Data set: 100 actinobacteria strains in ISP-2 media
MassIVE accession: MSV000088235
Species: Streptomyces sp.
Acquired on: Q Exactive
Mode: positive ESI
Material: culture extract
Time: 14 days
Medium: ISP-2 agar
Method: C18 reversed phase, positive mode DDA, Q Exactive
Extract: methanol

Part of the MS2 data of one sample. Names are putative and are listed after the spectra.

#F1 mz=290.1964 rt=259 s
135.1170 <37> | 144.0447 <27> | 153.0913 <35> | 153.1276 <28> | 163.1484 <42> C12H19+ | 169.0862 <47> | 173.1327 <28> | 191.1432 <30> | 209.1540 <553> C13H21O2+ loss of CH7NO3 | 210.1574 <48> | 219.1384 <41> C14H19O2+ loss of H9NO3 | 227.1644 <27> | 237.1489 <192> C14H21O3+ loss of 2 H2O + NH3 | 244.1334 <26> | 255.1595 <1000> C14H23O4+ loss of H2O + NH3 | 256.1628 <94> | 273.1700 <678> C14H25O5+ loss of NH3 | 274.1733 <67>
#F2 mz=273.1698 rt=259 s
107.0857 <51> C8H11+ | 121.1013 <51> C9H13+ | 135.1169 <115> C10H15+ | 139.0755 <50> C8H11O2+ | 153.0912 <134> C9H13O2+ | 153.1276 <80> C10H17O+ | 163.1483 <104> C12H19+ | 173.1327 <64> C13H17+ | 191.1433 <86> C13H19O+ loss of CH6O4 | 199.1331 <58> C11H19O3+ loss of C3H6O2 | 209.1539 <1000> C13H21O2+ loss of CH2O2 + H2O | 210.1572 <85> | 219.1383 <81> C14H19O2+ loss of 3 H2O | 227.1644 <48> C13H23O3+ loss of CH2O2 | 237.1488 <209> C14H21O3+ loss of 2 H2O | 255.1594 <808> C14H23O4+ loss of H2O | 256.1628 <80> | 273.1704 <168> C14H25O5+ (precursor)
#F3 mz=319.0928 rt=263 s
102.0551 <23> | 116.0496 <28> | 162.0553 <293> C9H8NO2+ | 189.0661 <101> C10H9N2O2+ | 190.0501 <1000> C10H8NO3+ | 191.0535 <67> | 255.0768 <36> | 257.0924 <57> C14H13N2O3+ loss of CH2O3 | 273.0874 <711> C14H13N2O4+ loss of CH2O2 | 274.0909 <73> | 301.0824 <301> C15H13N2O5+ loss of H2O | 302.0858 <32> | 319.0930 <394> C15H15N2O6+ (precursor)
#F4 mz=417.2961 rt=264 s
115.0868 <1000> C5H11N2O+ | 116.0708 <47> C5H10NO2+ | 116.0900 <35> | 133.0973 <33> | 141.0661 <45> C6H9N2O2+ | 157.0973 <30> | 221.1905 <32> | 266.2119 <81> C16H28NO2+ | 335.2699 <117> C20H35N2O2+ loss of CH6O4 | 363.2648 <646> C21H35N2O3+ loss of 3 H2O | 364.2683 <103> | 381.2754 <207> C21H37N2O4+ loss of 2 H2O | 382.2795 <24> | 399.2861 <129> C21H39N2O5+ loss of H2O | 400.2673 <23> | 417.2964 <142> C21H41N2O6+ (precursor)
#F5 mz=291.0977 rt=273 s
102.0551 <39> | 116.0496 <24> | 162.0552 <136> C9H8NO2+ | 169.0862 <39> | 190.0501 <1000> C10H8NO3+ | 191.0535 <47> | 227.0819 <160> C13H11N2O2+ loss of CH2O2 + H2O | 245.0925 <532> C13H13N2O3+ loss of CH2O2 | 246.0959 <35> | 255.0768 <30> | 273.0874 <512> C14H13N2O4+ loss of H2O | 274.0910 <31> | 291.0980 <220> C14H15N2O5+ (precursor)
#F6 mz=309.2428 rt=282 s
109.1014 <204> C8H13+ | 111.1171 <168> C8H15+ | 123.1171 <162> C9H15+ | 137.1327 <169> C10H17+ | 151.1484 <178> C11H19+ | 155.1069 <197> C9H15O2+ | 167.1070 <187> C10H15O2+ | 181.1226 <246> C11H17O2+ | 185.1174 <209> C10H17O3+ | 195.1382 <210> C12H19O2+ | 199.1332 <211> C11H19O3+ | 213.1489 <184> C12H21O3+ loss of C7H12 | 217.1955 <321> C16H25+ loss of C3H8O3 | 221.1540 <176> C14H21O2+ loss of C5H12O | 235.1698 <185> C15H23O2+ loss of C4H10O | 273.2217 <323> C19H29O+ loss of 2 H2O | 291.2323 <1000> C19H31O2+ loss of H2O | 309.2428 <221> C19H33O3+ (precursor)
#F7 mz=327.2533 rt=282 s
109.1014 <255> C8H13+ | 141.0912 <239> C8H13O2+ | 151.1484 <229> C11H19+ | 153.0912 <246> C9H13O2+ | 155.1069 <422> C9H15O2+ | 181.1228 <357> C11H17O2+ | 185.1176 <280> C10H17O3+ | 195.1379 <350> C12H19O2+ | 199.1332 <353> C11H19O3+ | 213.1491 <346> C12H21O3+ | 217.1956 <348> C16H25+ | 221.1543 <254> | 227.1646 <240> C13H23O3+ | 235.1700 <291> | 273.2219 <335> C19H29O+ loss of 3 H2O | 282.1241 <277> | 291.2323 <1000> C19H31O2+ loss of 2 H2O | 309.2427 <467> C19H33O3+ loss of H2O
#F8 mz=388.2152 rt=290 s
109.1014 <43> C8H13+ | 123.0807 <20> | 134.0273 <1000> C4H8NO2S+ | 135.0307 <20> | 191.1795 <20> | 209.1904 <315> C14H25O+ | 210.1940 <23> | 237.1854 <247> C15H25O2+ | 238.1883 <22> | 255.1963 <30> | 281.1577 <45> C16H25O2S+ | 299.1684 <41> C16H27O3S+ loss of C3H7NO2 | 388.2159 <25> C19H34NO5S+ (precursor)
#F9 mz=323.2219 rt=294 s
107.0858 <127> C8H11+ | 111.0805 <110> C7H11O+ | 121.1014 <130> C9H13+ | 123.0804 <87> C8H11O+ | 135.1171 <250> C10H15+ | 141.0550 <76> C7H9O3+ | 147.1170 <103> C11H15+ | 151.1122 <84> C10H15O+ | 155.1071 <103> C9H15O2+ | 191.1072 <79> C12H15O2+ | 195.1380 <84> C12H19O2+ | 205.1229 <94> C13H17O2+ | 209.1175 <82> C12H17O3+ | 277.2165 <127> C18H29O2+ loss of CH2O2 | 287.2011 <324> C19H27O2+ loss of 2 H2O | 305.2117 <968> C19H29O3+ loss of H2O | 306.2153 <82> | 323.2223 <1000> C19H31O4+ (precursor)
#F10 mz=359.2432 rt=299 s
109.1013 <96> C8H13+ | 123.1170 <99> C9H15+ | 137.1326 <128> C10H17+ | 155.1069 <125> C9H15O2+ | 199.1331 <92> C11H19O3+ | 203.1799 <171> | 231.2111 <115> C17H27+ | 259.2062 <181> C18H27O+ | 270.1493 <168> | 277.2168 <848> C18H29O2+ loss of CH6O4 | 282.1493 <139> | 287.2013 <168> C19H27O2+ loss of H8O4 | 295.2275 <336> C18H31O3+ loss of CH2O2 + H2O | 296.1646 <89> | 300.1602 <136> | 305.2117 <1000> C19H29O3+ loss of 3 H2O | 323.2224 <832> C19H31O4+ loss of 2 H2O | 324.2259 <108>
#F11 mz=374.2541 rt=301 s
109.1014 <26> | 149.0965 <31> | 167.1070 <37> | 195.1019 <107> C11H15O3+ | 213.1125 <210> C11H17O4+ | 235.1697 <33> | 257.1752 <26> | 275.2011 <275> C18H27O2+ loss of CH9NO4 | 276.2042 <39> | 293.2117 <1000> C18H29O3+ loss of CH7NO3 | 294.2152 <122> | 303.1962 <31> | 311.2223 <128> C18H31O4+ loss of CH5NO2 | 312.2261 <21> | 321.2067 <286> C19H29O4+ loss of 2 H2O + NH3 | 322.2097 <30> | 339.2173 <330> C19H31O5+ loss of H2O + NH3 | 340.2206 <53>
#F12 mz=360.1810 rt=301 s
103.0392 <205> C4H7O3+ | 123.0807 <80> C8H11O+ | 254.1545 <227> C17H20NO+ | 258.1494 <278> C16H20NO2+ | 270.1494 <1000> C17H20NO2+ loss of C3H6O3 | 271.1531 <97> | 277.2168 <170> | 278.2199 <95> | 282.1494 <991> C18H20NO2+ loss of C2H6O3 | 296.1651 <338> C19H22NO2+ loss of CH2O2 + H2O | 300.1600 <876> C18H22NO3+ loss of C2H4O2 | 301.1634 <104> | 305.2118 <176> | 314.1756 <280> C19H24NO3+ loss of CH2O2 | 323.2224 <119> | 324.1598 <177> C20H22NO3+ loss of 2 H2O | 342.1711 <87> C20H24NO4+ loss of H2O | 360.1812 <407> C20H26NO5+ (precursor)
#F13 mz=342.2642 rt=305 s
141.0912 <73> C8H13O2+ | 155.1069 <78> C9H15O2+ | 171.1020 <45> C9H15O3+ | 181.1226 <46> C11H17O2+ | 185.1176 <58> C10H17O3+ | 195.1382 <41> C12H19O2+ | 199.1332 <69> C11H19O3+ | 209.1539 <41> C13H21O2+ | 213.1487 <55> C12H21O3+ | 223.2062 <40> | 227.1647 <57> C13H23O3+ | 233.2270 <48> C17H29+ | 241.1802 <48> C14H25O3+ | 261.2216 <88> C18H29O+ loss of CH7NO3 | 279.2324 <415> C18H31O2+ loss of CH5NO2 | 280.2356 <48> | 297.2430 <1000> C18H33O3+ loss of CH3NO | 298.2463 <111>
#F14 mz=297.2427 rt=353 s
107.0857 <275> C8H11+ | 109.1014 <311> C8H13+ | 121.1014 <323> C9H13+ | 123.0807 <441> C8H11O+ | 135.1171 <217> C10H15+ | 139.0756 <224> C8H11O2+ | 141.0912 <454> C8H13O2+ | 153.0913 <408> C9H13O2+ | 155.1071 <278> C9H15O2+ | 167.1070 <507> C10H15O2+ | 171.1019 <243> C9H15O3+ | 181.1226 <329> C11H17O2+ | 185.1175 <262> C10H17O3+ | 195.1385 <281> C12H19O2+ | 209.1541 <271> C13H21O2+ loss of C5H12O | 261.2220 <248> C18H29O+ loss of 2 H2O | 279.2323 <1000> C18H31O2+ loss of H2O | 297.2434 <257> C18H33O3+ (precursor)
#F15 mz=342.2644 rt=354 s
141.0912 <72> C8H13O2+ | 155.1069 <80> C9H15O2+ | 167.1069 <36> | 171.1018 <45> C9H15O3+ | 181.1226 <43> C11H17O2+ | 185.1175 <57> C10H17O3+ | 195.1383 <38> | 199.1331 <62> C11H19O3+ | 209.1539 <36> | 213.1488 <58> C12H21O3+ | 227.1645 <54> C13H23O3+ | 241.1801 <51> C14H25O3+ | 261.2218 <58> C18H29O+ loss of CH7NO3 | 279.2323 <377> C18H31O2+ loss of CH5NO2 | 280.2358 <34> | 297.2429 <1000> C18H33O3+ loss of CH3NO | 298.2462 <105> | 342.2645 <34> C19H36NO4+ (precursor)
#F16 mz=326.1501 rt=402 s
185.0711 <32> | 212.0822 <46> C12H10N3O+ | 213.0662 <80> C12H9N2O2+ | 280.1450 <1000> C17H18N3O+ loss of CH2O2 | 281.1485 <110> | 326.1505 <300> C18H20N3O3+ (precursor)
#F17 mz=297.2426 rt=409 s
107.0857 <281> C8H11+ | 109.1014 <335> C8H13+ | 121.1014 <359> C9H13+ | 123.0807 <304> C8H11O+ | 135.1171 <267> C10H15+ | 139.0756 <323> C8H11O2+ | 141.0912 <538> C8H13O2+ | 153.0913 <516> C9H13O2+ | 155.1070 <366> C9H15O2+ | 167.1070 <482> C10H15O2+ | 171.1020 <333> C9H15O3+ | 181.1227 <500> C11H17O2+ | 185.1177 <265> C10H17O3+ | 195.1384 <377> C12H19O2+ | 209.1541 <350> C13H21O2+ loss of C5H12O | 261.2220 <336> C18H29O+ loss of 2 H2O | 279.2325 <1000> C18H31O2+ loss of H2O | 297.2430 <326> C18H33O3+ (precursor)
#F18 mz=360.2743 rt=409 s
141.0912 <57> C8H13O2+ | 155.1070 <61> C9H15O2+ | 167.1070 <25> | 171.1018 <37> | 181.1225 <25> | 185.1175 <42> C10H17O3+ | 195.1383 <25> | 199.1331 <40> C11H19O3+ | 213.1488 <43> C12H21O3+ | 227.1646 <37> | 233.2269 <24> | 241.1801 <40> | 261.2216 <51> C18H29O+ loss of CH9NO4 | 279.2324 <302> C18H31O2+ loss of CH7NO3 | 280.2357 <35> | 297.2430 <1000> C18H33O3+ loss of CH5NO2 | 298.2463 <126> | 343.2485 <49> C19H35O5+ loss of NH3
#F19 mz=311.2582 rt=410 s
107.0857 <329> C8H11+ | 109.1014 <320> C8H13+ | 121.1014 <355> C9H13+ | 123.0806 <360> C8H11O+ | 141.0912 <534> C8H13O2+ | 153.0913 <500> C9H13O2+ | 155.1069 <459> C9H15O2+ | 167.1070 <515> C10H15O2+ | 171.1019 <369> C9H15O3+ | 181.1226 <484> C11H17O2+ | 185.1175 <405> C10H17O3+ | 195.1383 <409> C12H19O2+ | 199.1331 <341> C11H19O3+ | 209.1539 <376> C13H21O2+ | 237.1853 <314> C15H25O2+ loss of C4H10O | 275.2375 <330> C19H31O+ loss of 2 H2O | 293.2480 <1000> C19H33O2+ loss of H2O | 311.2586 <313> C19H35O3+ (precursor)
#F20 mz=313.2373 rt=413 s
107.0857 <30> | 109.1014 <103> C8H13+ | 121.1013 <46> C9H13+ | 123.0806 <32> | 123.1170 <67> C9H15+ | 135.1171 <71> C10H15+ | 149.1328 <39> | 153.0913 <33> | 175.1483 <35> | 181.0838 <27> | 181.1226 <38> | 231.2112 <53> C17H27+ loss of CH6O4 | 249.2217 <142> C17H29O+ loss of CH2O2 + H2O | 267.2323 <354> C17H31O2+ loss of CH2O2 | 268.2358 <39> | 295.2273 <1000> C18H31O3+ loss of H2O | 296.2307 <118> | 313.2379 <85> C18H33O4+ (precursor)
#F21 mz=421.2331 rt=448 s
101.0598 <13> | 111.0806 <11> | 113.0598 <13> | 115.0755 <13> | 123.0808 <18> C8H11O+ | 146.9820 <213> C2H5NaO4P+ | 169.0862 <9> | 203.0446 <48> C6H13NaO4P+ | 221.0553 <79> C6H15NaO5P+ | 321.1443 <375> C12H27NaO6P+ | 322.1476 <28> | 421.2334 <1000> C18H39NaO7P+ (precursor)
#F22 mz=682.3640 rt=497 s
393.0877 <40> | 525.1811 <247> C27H22FN8O3+ | 526.1843 <42> | 527.1869 <38> | 528.1897 <68> C26H23FN9O3+ | 581.2440 <1000> C31H30FN8O3+ | 582.2478 <158> | 583.2505 <68> | 584.2532 <170> C30H31FN9O3+ loss of C7H14 | 585.2565 <46> | 637.3068 <409> C35H38FN8O3+ loss of C2H7N | 638.3107 <81> | 640.3136 <31>
#F23 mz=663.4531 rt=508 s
123.0419 <36> | 123.0807 <32> | 137.0577 <25> | 197.0787 <26> | 383.1407 <25> C22H24O4P+ | 439.2040 <150> C26H32O4P+ | 440.2057 <23> | 495.2669 <1000> C30H40O4P+ | 496.2700 <140> | 523.4740 <29> | 551.3294 <555> C34H48O4P+ | 552.3323 <92> | 607.3921 <145> C38H56O4P+ loss of C4H8 | 608.3956 <26> | 663.4594 <20> C42H64O4P+ (precursor)
#F24 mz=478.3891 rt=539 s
101.0599 <114> C5H9O2+ | 109.0649 <88> C7H9O+ | 111.0441 <55> C6H7O2+ | 111.0804 <103> C7H11O+ | 112.0841 <56> | 113.0597 <141> C6H9O2+ | 115.0756 <159> C6H11O2+ | 123.0805 <203> C8H11O+ | 127.0755 <68> C7H11O2+ | 132.9182 <55> | 149.0237 <1000> C8H5O3+ | 157.0863 <75> C8H13O3+ | 167.0337 <77> C8H7O4+ | 169.0861 <182> C9H13O3+ | 297.1237 <59> | 328.1768 <57> | 442.4517 <72> | 452.2426 <58>

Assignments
F1 (290.1964): Ion formula C14H28NO5+; adduct and structure open.
F2 (273.1698): Ion formula C14H25O5+; adduct and structure open. Estimated probability 0.97. May be an in-source fragment of F1.
F3 (319.0928): C15H15N2O6+; most likely C15H14N2O6 as [M+H]+. No structure assigned. Class: Carboxylic acids and derivatives.
Ranked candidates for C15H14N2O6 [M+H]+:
  21% O=C(O)CCC(NC(=O)c1nc2ccccc2cc1O)C(=O)O (in silico)
  6% 2-[(4-oxo-1H-quinoline-2-carbonyl)amino]pentanedioic acid, O=C(O)CCC(NC(=O)c1cc(=O)c2ccccc2[nH]1)C(=O)O
  73% none of these
F4 (417.2961): C21H41N2O6+; most likely C21H40N2O6 as [M+H]+. No structure assigned.
F5 (291.0977): C14H15N2O5+; most likely C14H14N2O5 as [M+H]+. No structure assigned. Estimated probability 1.00.
Ranked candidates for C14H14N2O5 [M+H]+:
  20% CC(O)C(NC(=O)c1nc2ccccc2cc1O)C(=O)O (in silico)
  7% CC(O)C(N=Cc1nc(-c2ccccc2)oc1O)C(=O)O
  73% none of these
F6 (309.2428): Ion formula C19H33O3+; adduct and structure open. Possibly an in-source product of F7.
F7 (327.2533): C19H35O4+; most likely C19H34O4 as [M+H]+. No structure assigned. Estimated probability 0.84.
F8 (388.2152): Level 4: C19H33NO5S | [M+H]+.
F9 (323.2219): Ion formula C19H31O4+; adduct and structure open.
F10 (359.2432): C19H35O6+; most likely C19H34O6 as [M+H]+. No structure assigned.
F11 (374.2541): C19H36NO6+; most likely C19H32O6 as [M+NH4]+. No structure assigned. Estimated probability 0.99.
Ranked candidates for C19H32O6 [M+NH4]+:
  7% 2,2,14,14-tetramethyl-6,10-dioxopentadecanedioic acid, CC(C)(CCCC(=O)CCCC(=O)CCCC(C)(C)C(=O)O)C(=O)O
  5% 3,3,13,13-tetramethyl-6,10-dioxopentadecanedioic acid, CC(C)(CCC(=O)CCCC(=O)CCC(C)(C)CC(=O)O)CC(=O)O
  4% CC(C)(CCC(=O)CCCC(=O)CCC(C)(C)CC(=O)O)COC=O
  84% none of these
F12 (360.1810): C20H26NO5+; most likely C20H25NO5 as [M+H]+. No structure assigned. Estimated probability 0.76.
F13 (342.2642): Best ion formula, uncertain: C19H36NO4+. Estimated probability 0.79.
F14 (297.2427): Ion formula C18H33O3+; adduct and structure open. Possibly formed in the source. Possibly an in-source product of F15.
F15 (342.2644): Best ion formula, uncertain: C19H36NO4+.
F16 (326.1501): C18H20N3O3+; most likely C18H19N3O3 as [M+H]+. No structure assigned. Estimated probability 0.97.
Ranked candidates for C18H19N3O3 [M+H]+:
  5% CCC(C)C(NC(=O)c1cc2c(cn1)[nH]c1ccccc12)C(=O)O
  4% CC(C)CC(NC(=O)c1nccc2c1[nH]c1ccccc12)C(=O)O (in silico)
  3% CC(C)CC(NC(=O)c1cc2c(cn1)[nH]c1ccccc12)C(=O)O
  88% none of these
F17 (297.2426): Ion formula C18H33O3+; adduct and structure open. Possibly formed in the source. Possibly an in-source product of F18.
F18 (360.2743): Ion formula C19H38NO5+; adduct and structure open.
F19 (311.2582): Ion formula C19H35O3+; adduct and structure open. Estimated probability 0.99.
Ranked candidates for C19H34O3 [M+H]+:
  19% CCC(C)CC(C)CC(C)CC(C)C1=C(C)C(=O)C(C)(O)O1
  3% CCC=CCCCCCCCCCCC1C(=O)OC(C)C1O (in silico)
  78% none of these
F20 (313.2373): C18H33O4+; most likely C18H32O4 as [M+H]+. No structure assigned. Estimated probability 0.92.
F21 (421.2331): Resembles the [M+Na]+ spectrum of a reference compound (CCCCOCCOP(=O)(OCCOCCCC)OCCOCCC(C)O, m/z 437.2275); the precursor differs by -O. (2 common, 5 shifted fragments) Formula C18H39O7P, [M+Na]+. Treat the relationship as a lead only.
F22 (682.3640): Best formula C37H44FN9O3 as [M+H]+; not identified further.
F23 (663.4531): Neutral formula C42H63O4P ([M+H]+); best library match Tris(2,4-di-tert-butylphenyl)phosphate, SMILES CC(C)(C)c1ccc(OP(=O)(Oc2ccc(C(C)(C)C)cc2C(C)(C)C)Oc2ccc(C(C)(C)C)cc2C(C)(C)C)c(C(C)(C)C)c1. (Organic phosphoric acids and derivatives)
F24 (478.3891): Ion formula C29H52NO4+; adduct and structure open. Estimated probability 0.98.
